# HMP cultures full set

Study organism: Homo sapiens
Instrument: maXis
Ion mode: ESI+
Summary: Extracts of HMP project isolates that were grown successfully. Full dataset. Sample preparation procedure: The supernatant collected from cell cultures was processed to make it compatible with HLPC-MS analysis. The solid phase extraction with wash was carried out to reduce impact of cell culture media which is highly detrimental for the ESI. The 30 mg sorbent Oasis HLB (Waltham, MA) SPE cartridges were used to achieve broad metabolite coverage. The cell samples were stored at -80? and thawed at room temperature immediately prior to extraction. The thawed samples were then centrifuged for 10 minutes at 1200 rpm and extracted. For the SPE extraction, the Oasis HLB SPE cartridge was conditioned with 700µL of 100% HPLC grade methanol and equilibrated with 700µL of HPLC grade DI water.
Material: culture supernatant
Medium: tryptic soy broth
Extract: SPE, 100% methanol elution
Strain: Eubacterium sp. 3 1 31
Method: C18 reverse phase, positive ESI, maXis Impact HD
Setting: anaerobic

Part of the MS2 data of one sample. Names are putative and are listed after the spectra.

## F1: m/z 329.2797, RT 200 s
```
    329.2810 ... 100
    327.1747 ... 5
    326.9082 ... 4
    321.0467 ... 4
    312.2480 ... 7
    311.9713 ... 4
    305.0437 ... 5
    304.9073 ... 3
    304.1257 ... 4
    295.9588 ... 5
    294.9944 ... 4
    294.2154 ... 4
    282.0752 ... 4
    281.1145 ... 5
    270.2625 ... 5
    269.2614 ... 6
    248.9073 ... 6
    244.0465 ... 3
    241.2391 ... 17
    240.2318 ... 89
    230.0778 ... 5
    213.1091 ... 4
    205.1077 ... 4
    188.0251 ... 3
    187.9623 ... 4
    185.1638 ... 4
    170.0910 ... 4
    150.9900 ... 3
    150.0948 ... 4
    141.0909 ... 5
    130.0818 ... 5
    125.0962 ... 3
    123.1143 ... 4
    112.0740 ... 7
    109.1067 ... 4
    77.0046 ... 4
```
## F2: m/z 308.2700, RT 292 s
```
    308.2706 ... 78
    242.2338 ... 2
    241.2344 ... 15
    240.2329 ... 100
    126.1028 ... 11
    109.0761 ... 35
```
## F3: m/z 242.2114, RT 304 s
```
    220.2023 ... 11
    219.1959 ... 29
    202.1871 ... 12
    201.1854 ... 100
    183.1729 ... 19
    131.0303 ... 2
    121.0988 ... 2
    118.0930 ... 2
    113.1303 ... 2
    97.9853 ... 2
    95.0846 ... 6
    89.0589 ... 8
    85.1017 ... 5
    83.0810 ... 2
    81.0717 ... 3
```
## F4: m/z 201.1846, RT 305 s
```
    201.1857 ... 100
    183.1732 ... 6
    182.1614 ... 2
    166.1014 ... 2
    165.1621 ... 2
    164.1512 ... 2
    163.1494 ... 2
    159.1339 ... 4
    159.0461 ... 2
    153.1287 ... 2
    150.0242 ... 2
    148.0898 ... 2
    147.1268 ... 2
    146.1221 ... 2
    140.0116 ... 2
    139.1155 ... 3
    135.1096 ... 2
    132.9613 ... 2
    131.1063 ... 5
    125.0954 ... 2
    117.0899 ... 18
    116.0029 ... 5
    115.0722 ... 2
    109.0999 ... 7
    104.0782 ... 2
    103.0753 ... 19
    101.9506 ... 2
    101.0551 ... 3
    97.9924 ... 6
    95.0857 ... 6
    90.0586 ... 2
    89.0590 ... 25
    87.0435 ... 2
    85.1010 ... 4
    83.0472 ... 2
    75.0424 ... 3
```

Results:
F1 (329.2797): Ion formula C18H37N2O3+; adduct and structure open.
Annotated peaks: 141.0909 = C8H13O2+ (C10H24N2O lost); 185.1638 = C10H21N2O+ (C8H16O2 lost); 240.2318 = C15H30NO+ (C3H7NO2 lost); 329.2810 = C18H37N2O3+ precursor
F2 (308.2700): C18H34N3O+; most likely C18H33N3O as [M+H]+. No structure assigned. Likely class: Fatty Acyls.
Annotated peaks: 109.0761 = C6H9N2+ (C12H25NO lost); 126.1028 = C6H12N3+ (C12H22O lost); 240.2329 = C15H30NO+ (C3H4N2 lost); 308.2706 = C18H34N3O+ precursor
Candidates for C18H33N3O [M+H]+, with the chance of each: CCCCCCCCCCCC(=O)NCCCn1cccn1 (in silico) (15%); N-(3-imidazol-1-ylpropyl)dodecanamide, CCCCCCCCCCCC(=O)NCCCn1ccnc1 (3%); something else (82%)
F3 (242.2114): Ion formula C14H28NO2+; adduct and structure open. This ion alone may not settle the call.
Annotated peaks: 85.1017 = C6H13+ (C8H15NO2 lost); 95.0846 = C7H11+ (C7H17NO2 lost); 183.1729 = C12H23O+ (C2H5NO lost); 201.1854 = C12H25O2+ (C2H3N lost)
F4 (201.1846): Ion formula C12H25O2+; adduct and structure open. Likely class: Fatty Acyls. Estimated probability 1.00.
Annotated peaks: 85.1010 = C6H13+ (C6H12O2 lost); 87.0435 = C4H7O2+ (C8H18 lost); 95.0857 = C7H11+ (C5H14O2 lost); 103.0753 = C5H11O2+ (C7H14 lost); 109.0999 = C8H13+ (C4H12O2 lost); 117.0899 = C6H13O2+ (C6H12 lost); 131.1063 = C7H15O2+ (C5H10 lost); 165.1621 = C12H21+ (2 H2O lost); 183.1732 = C12H23O+ (H2O lost); 201.1857 = C12H25O2+ precursor
Candidates for C12H24O2 [M+H]+, with the chance of each: Dodecanoic acid, CCCCCCCCCCCC(=O)O (24%); Methyl undecanoate, CCCCCCCCCCC(=O)OC (11%); something else (65%)
